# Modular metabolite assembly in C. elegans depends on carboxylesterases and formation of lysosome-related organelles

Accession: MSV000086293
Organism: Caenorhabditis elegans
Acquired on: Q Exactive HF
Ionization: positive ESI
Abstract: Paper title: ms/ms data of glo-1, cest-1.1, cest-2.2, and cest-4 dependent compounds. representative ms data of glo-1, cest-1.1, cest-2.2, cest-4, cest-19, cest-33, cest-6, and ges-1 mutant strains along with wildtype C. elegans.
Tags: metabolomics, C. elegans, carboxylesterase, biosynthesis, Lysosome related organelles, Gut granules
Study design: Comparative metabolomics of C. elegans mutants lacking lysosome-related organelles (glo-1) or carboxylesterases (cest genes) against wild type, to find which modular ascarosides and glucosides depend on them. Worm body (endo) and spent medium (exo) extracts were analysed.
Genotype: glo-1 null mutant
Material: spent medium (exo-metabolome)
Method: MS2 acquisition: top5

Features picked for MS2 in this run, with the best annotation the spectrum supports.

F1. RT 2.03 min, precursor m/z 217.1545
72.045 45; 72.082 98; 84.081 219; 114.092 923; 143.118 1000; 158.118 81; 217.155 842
Level 3: related to the [M+H]+ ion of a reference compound, CC(=O)NCCCCNCC(O)C(O)CO, with -H2O (-18.0106 Da). 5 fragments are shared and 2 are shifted. Ion formula C10H21N2O3+. Likely change: water lost: an anhydro form, or an in-source dehydration ion of the same compound. The formula is firmer than the structure.
Peak assignments: m/z 72.045 C3H6NO+ loss of C7H15NO2; m/z 72.082 C4H10N+ loss of C6H11NO3; m/z 84.081 C5H10N+ loss of C5H11NO3; m/z 114.092 C6H12NO+ loss of C4H9NO2; m/z 143.118 C7H15N2O+ loss of C3H6O2; m/z 158.118 C8H16NO2+ loss of C2H5NO; m/z 217.155 C10H21N2O3+ precursor

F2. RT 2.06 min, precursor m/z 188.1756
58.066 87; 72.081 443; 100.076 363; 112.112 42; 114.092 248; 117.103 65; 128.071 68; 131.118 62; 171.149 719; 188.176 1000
C9H21N3O, seen as [M+H]+; assigned to N8-Acetylspermidine, CC(=O)NCCCCNCCCN.
Peak assignments: m/z 58.066 C3H8N+ loss of C6H14N2O; m/z 72.081 C4H10N+ loss of C5H12N2O; m/z 100.076 C5H10NO+ (piece *CCCNC(C)=O); m/z 112.112 C7H14N+ loss of C2H8N2O; m/z 114.092 C6H12NO+ (piece *CCCCNC(C)=O); m/z 117.103 C5H13N2O+ loss of C4H9N; m/z 131.118 C6H15N2O+ (piece *NCCCCNC(C)=O); m/z 171.149 C9H19N2O+ loss of NH3; m/z 188.176 C9H22N3O+ precursor
Chance of each structure for C9H21N3O [M+H]+: N8-Acetylspermidine, CC(=O)NCCCCNCCCN: 0.95; other: 0.05

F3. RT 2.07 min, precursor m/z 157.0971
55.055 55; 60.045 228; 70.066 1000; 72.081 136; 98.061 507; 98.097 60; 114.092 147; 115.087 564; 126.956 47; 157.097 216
Ion formula C7H13N2O2+; adduct and structure open.
Peak assignments: m/z 55.055 C4H7+ loss of C3H6N2O2; m/z 60.045 C2H6NO+ loss of C5H7NO; m/z 70.066 C4H8N+ loss of C3H5NO2; m/z 72.081 C4H10N+ loss of C3H3NO2; m/z 98.061 C5H8NO+ loss of C2H5NO; m/z 98.097 C6H12N+ loss of CHNO2; m/z 114.092 C6H12NO+ loss of HNCO; m/z 115.087 C5H11N2O+ loss of C2H2O; m/z 157.097 C7H13N2O2+ precursor

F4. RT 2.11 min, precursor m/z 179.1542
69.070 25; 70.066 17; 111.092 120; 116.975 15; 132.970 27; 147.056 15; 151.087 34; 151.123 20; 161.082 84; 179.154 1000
Likely formula C11H18N2 ([M+H]+, ion C11H19N2+).
Peak assignments: m/z 69.070 C5H9+ loss of C6H10N2; m/z 70.066 C4H8N+ loss of C7H11N; m/z 111.092 C6H11N2+ loss of C5H8; m/z 151.123 C9H15N2+ loss of C2H4; m/z 179.154 C11H19N2+ precursor

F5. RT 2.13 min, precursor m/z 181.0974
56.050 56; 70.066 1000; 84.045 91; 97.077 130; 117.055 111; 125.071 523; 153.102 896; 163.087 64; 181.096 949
Ion formula C9H13N2O2+; adduct and structure open.
Peak assignments: m/z 56.050 C3H6N+ loss of C6H7NO2; m/z 70.066 C4H8N+ loss of C5H5NO2; m/z 84.045 C4H6NO+ loss of C5H7NO; m/z 97.077 C5H9N2+ loss of C4H4O2; m/z 125.071 C6H9N2O+ loss of C3H4O; m/z 153.102 C8H13N2O+ loss of CO; m/z 163.087 C9H11N2O+ loss of H2O; m/z 181.096 C9H13N2O2+ precursor

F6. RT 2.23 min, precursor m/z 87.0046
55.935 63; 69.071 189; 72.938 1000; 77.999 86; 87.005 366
No confident match or formula.

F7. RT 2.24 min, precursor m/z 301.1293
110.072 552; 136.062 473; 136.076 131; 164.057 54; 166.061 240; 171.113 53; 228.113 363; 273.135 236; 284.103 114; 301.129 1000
Ion formula C15H17N4O3+; adduct and structure open.
Peak assignments: m/z 110.072 C5H8N3+ loss of C10H9NO3; m/z 136.076 C8H10NO+ loss of C7H7N3O2; m/z 166.061 C7H8N3O2+ loss of C8H9NO; m/z 228.113 C13H14N3O+ loss of C2H3NO2; m/z 284.103 C15H14N3O3+ loss of NH3; m/z 301.129 C15H17N4O3+ precursor
Chance of each structure: YH dipeptide, NC(Cc1ccc(O)cc1)C(=O)NC(Cc1cnc[nH]1)C(=O)O as [M+H-H2O]+: 0.24; histidyltyrosine, NC(Cc1cnc[nH]1)C(=O)NC(Cc1ccc(O)cc1)C(=O)O as [M+H-H2O]+: 0.05; O=C1NC(Cc2cnc[nH]2)C(=O)NC1Cc1ccc(O)cc1 as [M+H]+ (in silico): 0.03; other: 0.68

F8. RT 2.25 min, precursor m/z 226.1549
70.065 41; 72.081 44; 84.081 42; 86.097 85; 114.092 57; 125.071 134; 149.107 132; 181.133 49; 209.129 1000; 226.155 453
Likely formula C11H19N3O2 ([M+H]+, ion C11H20N3O2+).
Peak assignments: m/z 70.065 C4H8N+ loss of C7H12N2O2; m/z 72.081 C4H10N+ loss of C7H10N2O2; m/z 84.081 C5H10N+ loss of C6H10N2O2; m/z 86.097 C5H12N+ loss of C6H8N2O2; m/z 114.092 C6H12NO+ loss of C5H8N2O; m/z 125.071 C6H9N2O+ loss of C5H11NO; m/z 149.107 C9H13N2+ loss of C2H7NO2; m/z 181.133 C10H17N2O+ loss of CH3NO; m/z 209.129 C11H17N2O2+ loss of NH3; m/z 226.155 C11H20N3O2+ precursor
Chance of each structure for C11H19N3O2 [M+H]+: NCCCCC1NC(=O)C2CCCN2C1=O: 0.40; other: 0.60

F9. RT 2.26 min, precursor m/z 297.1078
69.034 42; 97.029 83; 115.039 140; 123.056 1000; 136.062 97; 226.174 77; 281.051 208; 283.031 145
Ion formula C13H17N2O6+; adduct and structure open.
Peak assignments: m/z 69.034 C4H5O+; m/z 97.029 C5H5O2+; m/z 115.039 C5H7O3+ loss of C8H10N2O3; m/z 123.056 C6H7N2O+ loss of C7H10O5
Chance of each structure for C13H17N2O6 [M]+: CC(=O)OCC1OC([n+]2cccc(C(N)=O)c2)C(O)C1O: 0.39; CC(=O)OC1C(O)C(CO)OC1[n+]1cccc(C(N)=O)c1 (in silico): 0.05; other: 0.56

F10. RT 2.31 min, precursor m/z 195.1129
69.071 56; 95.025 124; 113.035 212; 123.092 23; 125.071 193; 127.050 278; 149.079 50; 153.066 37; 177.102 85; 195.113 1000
Ion formula C10H15N2O2+; adduct and structure open.
Peak assignments: m/z 69.071 C5H9+ loss of C5H6N2O2; m/z 95.025 C4H3N2O+ loss of C6H12O; m/z 113.035 C4H5N2O2+ loss of C6H10; m/z 123.092 C7H11N2+ loss of C3H4O2; m/z 125.071 C6H9N2O+ loss of C4H6O; m/z 127.050 C5H7N2O2+ loss of C5H8; m/z 153.066 C7H9N2O2+ loss of C3H6; m/z 177.102 C10H13N2O+ loss of H2O; m/z 195.113 C10H15N2O2+ precursor

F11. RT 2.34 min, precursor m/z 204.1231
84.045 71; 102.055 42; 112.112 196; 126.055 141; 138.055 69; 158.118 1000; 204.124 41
Ion formula C9H18NO4+; adduct and structure open.
Peak assignments: m/z 84.045 C4H6NO+ loss of C5H12O3; m/z 102.055 C4H8NO2+ loss of C5H10O2; m/z 112.112 C7H14N+ loss of C2H4O4; m/z 126.055 C6H8NO2+ loss of C3H10O2; m/z 138.055 C7H8NO2+ loss of C2H10O2; m/z 158.118 C8H16NO2+ loss of CH2O2; m/z 204.124 C9H18NO4+ precursor

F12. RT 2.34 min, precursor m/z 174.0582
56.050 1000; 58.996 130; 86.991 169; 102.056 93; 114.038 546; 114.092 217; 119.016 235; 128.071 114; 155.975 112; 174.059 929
Ion formula C7H12NO2S+; adduct and structure open.
Peak assignments: m/z 56.050 C3H6N+ loss of C4H6O2S; m/z 58.996 C2H3S+ loss of C5H9NO2; m/z 86.991 C3H3OS+ loss of C4H9NO; m/z 102.056 C4H8NO2+ loss of C3H4S; m/z 114.038 C5H8NS+ loss of C2H4O2; m/z 114.092 C6H12NO+ loss of COS; m/z 119.016 C4H7O2S+ loss of C3H5N; m/z 128.071 C6H10NO2+ loss of CH2S; m/z 174.059 C7H12NO2S+ precursor

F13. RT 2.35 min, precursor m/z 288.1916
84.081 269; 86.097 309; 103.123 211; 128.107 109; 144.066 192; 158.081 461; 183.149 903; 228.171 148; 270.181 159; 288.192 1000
Likely formula C13H25N3O4 ([M+H]+, ion C13H26N3O4+). Likely class: Carboxylic acids and derivatives.
Peak assignments: m/z 84.081 C5H10N+; m/z 86.097 C5H12N+; m/z 103.123 C5H15N2+ loss of C8H11NO4; m/z 128.107 C7H14NO+ loss of C6H12N2O3; m/z 144.066 C6H10NO3+ loss of C7H16N2O; m/z 158.081 C7H12NO3+ loss of C6H14N2O; m/z 183.149 C10H19N2O+ loss of C3H7NO3; m/z 228.171 C11H22N3O2+ loss of C2H4O2; m/z 288.192 C13H26N3O4+ precursor
Chance of each structure for C13H25N3O4 [M+H]+: CC(=O)NC(CCCC(=O)NCCCCCN)C(=O)O (in silico): 0.11; other: 0.89

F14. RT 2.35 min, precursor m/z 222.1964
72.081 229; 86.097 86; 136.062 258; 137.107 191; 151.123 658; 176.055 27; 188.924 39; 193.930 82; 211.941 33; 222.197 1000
Ion formula C13H24N3+; adduct and structure open.
Peak assignments: m/z 72.081 C4H10N+ loss of C9H14N2; m/z 86.097 C5H12N+ loss of C8H12N2; m/z 137.107 C8H13N2+ loss of C5H11N; m/z 151.123 C9H15N2+ loss of C4H9N; m/z 222.197 C13H24N3+ precursor

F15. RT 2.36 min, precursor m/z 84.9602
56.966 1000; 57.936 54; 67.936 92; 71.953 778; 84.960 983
Not annotated.

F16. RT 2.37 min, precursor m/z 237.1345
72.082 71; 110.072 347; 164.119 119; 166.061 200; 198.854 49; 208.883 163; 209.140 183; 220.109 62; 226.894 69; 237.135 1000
Ion formula C11H17N4O2+; adduct and structure open.
Peak assignments: m/z 72.082 C4H10N+ loss of C7H7N3O2; m/z 110.072 C5H8N3+ loss of C6H9NO2; m/z 164.119 C9H14N3+ loss of C2H3NO2; m/z 166.061 C7H8N3O2+ loss of C4H9N; m/z 209.140 C10H17N4O+ loss of CO; m/z 220.109 C11H14N3O2+ loss of NH3; m/z 237.135 C11H17N4O2+ precursor
Chance of each structure for C11H18N4O3 [M+H-H2O]+: valylhistidine, CC(C)C(N)C(=O)NC(Cc1cnc[nH]1)C(=O)O: 0.21; other: 0.79

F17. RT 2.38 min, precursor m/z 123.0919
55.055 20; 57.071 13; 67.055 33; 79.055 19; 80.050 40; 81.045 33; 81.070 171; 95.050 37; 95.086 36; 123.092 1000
Ion formula C7H11N2+; adduct and structure open.
Peak assignments: m/z 55.055 C4H7+ loss of C3H4N2; m/z 57.071 C4H9+ loss of C3H2N2; m/z 67.055 C5H7+ loss of C2H4N2; m/z 79.055 C6H7+ loss of CH4N2; m/z 80.050 C5H6N+ loss of C2H5N; m/z 81.045 C4H5N2+ loss of C3H6; m/z 81.070 C6H9+ loss of CH2N2; m/z 123.092 C7H11N2+ precursor

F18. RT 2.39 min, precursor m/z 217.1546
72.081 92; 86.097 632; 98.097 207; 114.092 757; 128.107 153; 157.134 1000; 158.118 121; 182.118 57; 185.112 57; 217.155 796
Likely formula C10H20N2O3 ([M+H]+, ion C10H21N2O3+). Likely class: Carboxylic acids and derivatives.
Peak assignments: m/z 72.081 C4H10N+ loss of C6H11NO3; m/z 86.097 C5H12N+ loss of C5H9NO3; m/z 98.097 C6H12N+ loss of C4H9NO3; m/z 114.092 C6H12NO+ loss of C4H9NO2; m/z 128.107 C7H14NO+ loss of C3H7NO2; m/z 157.134 C8H17N2O+ loss of C2H4O2; m/z 158.118 C8H16NO2+ loss of C2H5NO; m/z 182.118 C10H16NO2+ loss of H2O + NH3; m/z 217.155 C10H21N2O3+ precursor

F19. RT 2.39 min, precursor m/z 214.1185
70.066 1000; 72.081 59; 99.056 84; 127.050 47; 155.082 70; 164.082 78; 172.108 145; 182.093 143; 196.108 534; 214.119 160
Ion formula C9H16N3O3+; adduct and structure open.
Peak assignments: m/z 70.066 C4H8N+ loss of C5H8N2O3; m/z 72.081 C4H10N+ loss of C5H6N2O3; m/z 99.056 C4H7N2O+ loss of C5H9NO2; m/z 127.050 C5H7N2O2+ loss of C4H9NO; m/z 155.082 C7H11N2O2+ loss of C2H5NO; m/z 164.082 C8H10N3O+ loss of CH6O2; m/z 172.108 C7H14N3O2+ loss of C2H2O; m/z 182.093 C8H12N3O2+ loss of CH4O; m/z 196.108 C9H14N3O2+ loss of H2O; m/z 214.119 C9H16N3O3+ precursor

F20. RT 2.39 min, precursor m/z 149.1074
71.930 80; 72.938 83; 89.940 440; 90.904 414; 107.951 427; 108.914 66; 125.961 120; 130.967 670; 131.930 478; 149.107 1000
Unassigned.

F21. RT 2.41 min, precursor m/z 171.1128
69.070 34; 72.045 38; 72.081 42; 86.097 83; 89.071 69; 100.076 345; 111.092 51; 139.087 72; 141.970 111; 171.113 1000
Ion formula C8H15N2O2+; adduct and structure open.
Peak assignments: m/z 69.070 C5H9+ loss of C3H6N2O2; m/z 72.045 C3H6NO+ loss of C5H9NO; m/z 72.081 C4H10N+ loss of C4H5NO2; m/z 86.097 C5H12N+ loss of C3H3NO2; m/z 89.071 C3H9N2O+ loss of C5H6O; m/z 100.076 C5H10NO+ loss of C3H5NO; m/z 111.092 C6H11N2+ loss of C2H4O2; m/z 139.087 C7H11N2O+ loss of CH4O; m/z 171.113 C8H15N2O2+ precursor

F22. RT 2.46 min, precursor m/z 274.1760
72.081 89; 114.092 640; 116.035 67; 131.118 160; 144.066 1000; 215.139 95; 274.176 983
Likely formula C12H23N3O4 ([M+H]+, ion C12H24N3O4+).
Peak assignments: m/z 72.081 C4H10N+; m/z 114.092 C6H12NO+ loss of C6H12N2O3; m/z 116.035 C4H6NO3+ loss of C8H18N2O; m/z 131.118 C6H15N2O+ loss of C6H9NO3; m/z 144.066 C6H10NO3+ loss of C6H14N2O; m/z 215.139 C10H19N2O3+ loss of C2H5NO; m/z 274.176 C12H24N3O4+ precursor

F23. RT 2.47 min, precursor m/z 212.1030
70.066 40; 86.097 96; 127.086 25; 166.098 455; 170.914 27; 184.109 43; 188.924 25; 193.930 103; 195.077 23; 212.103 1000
Ion formula C9H14N3O3+; adduct and structure open.
Peak assignments: m/z 70.066 C4H8N+ loss of C5H6N2O3; m/z 86.097 C5H12N+ loss of C4H2N2O3; m/z 127.086 C6H11N2O+ loss of C3H3NO2; m/z 166.098 C8H12N3O+ loss of CH2O2; m/z 184.109 C8H14N3O2+ loss of CO; m/z 195.077 C9H11N2O3+ loss of NH3; m/z 212.103 C9H14N3O3+ precursor

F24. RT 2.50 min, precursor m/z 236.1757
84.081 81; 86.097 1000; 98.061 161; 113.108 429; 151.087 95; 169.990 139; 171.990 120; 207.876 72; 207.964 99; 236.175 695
Ion formula C13H22N3O+; adduct and structure open.
Peak assignments: m/z 84.081 C5H10N+ loss of C8H12N2O; m/z 86.097 C5H12N+ loss of C8H10N2O; m/z 98.061 C5H8NO+ loss of C8H14N2; m/z 113.108 C6H13N2+ loss of C7H9NO; m/z 151.087 C8H11N2O+ loss of C5H11N; m/z 236.175 C13H22N3O+ precursor

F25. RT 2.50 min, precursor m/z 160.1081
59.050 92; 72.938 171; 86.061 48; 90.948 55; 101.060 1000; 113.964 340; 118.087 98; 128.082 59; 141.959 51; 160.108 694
Likely formula C6H13N3O2 ([M+H]+, ion C6H14N3O2+).
Peak assignments: m/z 59.050 C3H7O+ loss of C3H7N3O; m/z 86.061 C4H8NO+ loss of C2H6N2O; m/z 101.060 C5H9O2+ loss of CH5N3; m/z 118.087 C5H12NO2+ loss of CH2N2; m/z 128.082 C5H10N3O+ loss of CH4O; m/z 160.108 C6H14N3O2+ precursor
Chance of each structure for C6H13N3O2 [M+H]+: Guanidinobutyric acid methyl ester, COC(=O)CCCNC(=N)N: 0.36; other: 0.64

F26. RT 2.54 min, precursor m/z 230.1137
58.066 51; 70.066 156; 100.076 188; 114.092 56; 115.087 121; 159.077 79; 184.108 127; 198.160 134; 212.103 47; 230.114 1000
Ion formula C9H16N3O4+; adduct and structure open.
Peak assignments: m/z 58.066 C3H8N+ loss of C6H8N2O4; m/z 70.066 C4H8N+ loss of C5H8N2O4; m/z 100.076 C5H10NO+ loss of C4H6N2O3; m/z 114.092 C6H12NO+ loss of C3H4N2O3; m/z 115.087 C5H11N2O+ loss of C4H5NO3; m/z 159.077 C6H11N2O3+ loss of C3H5NO; m/z 184.108 C8H14N3O2+ loss of CH2O2; m/z 212.103 C9H14N3O3+ loss of H2O; m/z 230.114 C9H16N3O4+ precursor

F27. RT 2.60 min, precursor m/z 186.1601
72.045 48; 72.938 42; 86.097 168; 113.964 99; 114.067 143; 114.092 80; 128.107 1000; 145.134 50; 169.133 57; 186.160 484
Likely formula C9H19N3O ([M+H]+, ion C9H20N3O+).
Peak assignments: m/z 72.045 C3H6NO+ loss of C6H14N2; m/z 86.097 C5H12N+ loss of C4H8N2O; m/z 114.067 C4H8N3O+ loss of C5H12; m/z 114.092 C6H12NO+ loss of C3H8N2; m/z 128.107 C7H14NO+ loss of C2H6N2; m/z 145.134 C7H17N2O+ loss of C2H3N; m/z 169.133 C9H17N2O+ loss of NH3; m/z 186.160 C9H20N3O+ precursor

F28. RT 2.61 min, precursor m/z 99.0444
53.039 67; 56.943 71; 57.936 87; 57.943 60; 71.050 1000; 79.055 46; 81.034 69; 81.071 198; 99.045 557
Ion formula C5H7O2+; adduct and structure open.
Peak assignments: m/z 53.039 C4H5+ loss of CH2O2; m/z 71.050 C4H7O+ loss of CO; m/z 81.034 C5H5O+ loss of H2O; m/z 99.045 C5H7O2+ precursor
Chance of each structure: Levulinic acid, CC(=O)CCC(=O)O as [M+H-H2O]+: 0.30; 2-methylbut-2-enedial, CC(C=O)=CC=O as [M+H]+: 0.05; alpha-Angelica lactone, CC1=CCC(=O)O1 as [M+H]+: 0.03; other: 0.62

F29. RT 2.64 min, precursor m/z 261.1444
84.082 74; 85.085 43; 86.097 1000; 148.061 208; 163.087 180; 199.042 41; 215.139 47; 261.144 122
Level 3: C11H20N2O5 | [M+H]+ | Leu-Glu or isomer | CC(C)CC(N)C(=O)NC(CCC(=O)O)C(=O)O Alternative with the same formula: Isoleucylglutamate (CCC(C)C(N)C(=O)NC(CCC(=O)O)C(=O)O).
Peak assignments: m/z 84.082 C5H10N+ loss of C6H11NO5; m/z 86.097 C5H12N+ loss of C6H9NO5; m/z 148.061 C5H10NO4+ loss of C6H11NO; m/z 215.139 C10H19N2O3+ loss of CH2O2; m/z 261.144 C11H21N2O5+ precursor

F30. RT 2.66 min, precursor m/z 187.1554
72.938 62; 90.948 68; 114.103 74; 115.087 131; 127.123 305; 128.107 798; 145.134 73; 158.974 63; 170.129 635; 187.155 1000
Likely formula C8H18N4O ([M+H]+, ion C8H19N4O+).
Peak assignments: m/z 114.103 C5H12N3+ loss of C3H7NO; m/z 115.087 C5H11N2O+ loss of C3H8N2; m/z 127.123 C7H15N2+ loss of CH4N2O; m/z 128.107 C7H14NO+ loss of CH5N3; m/z 145.134 C7H17N2O+ loss of CH2N2; m/z 170.129 C8H16N3O+ loss of NH3; m/z 187.155 C8H19N4O+ precursor
Chance of each structure for C8H18N4O [M+H]+: C3:0 Agmatine, CCC(=O)NCCCCNC(=N)N: 0.38; CC(=O)CNCCCCNC(=N)N: 0.12; CCC(=O)NC(=N)NCCCCN (in silico): 0.04; other: 0.46
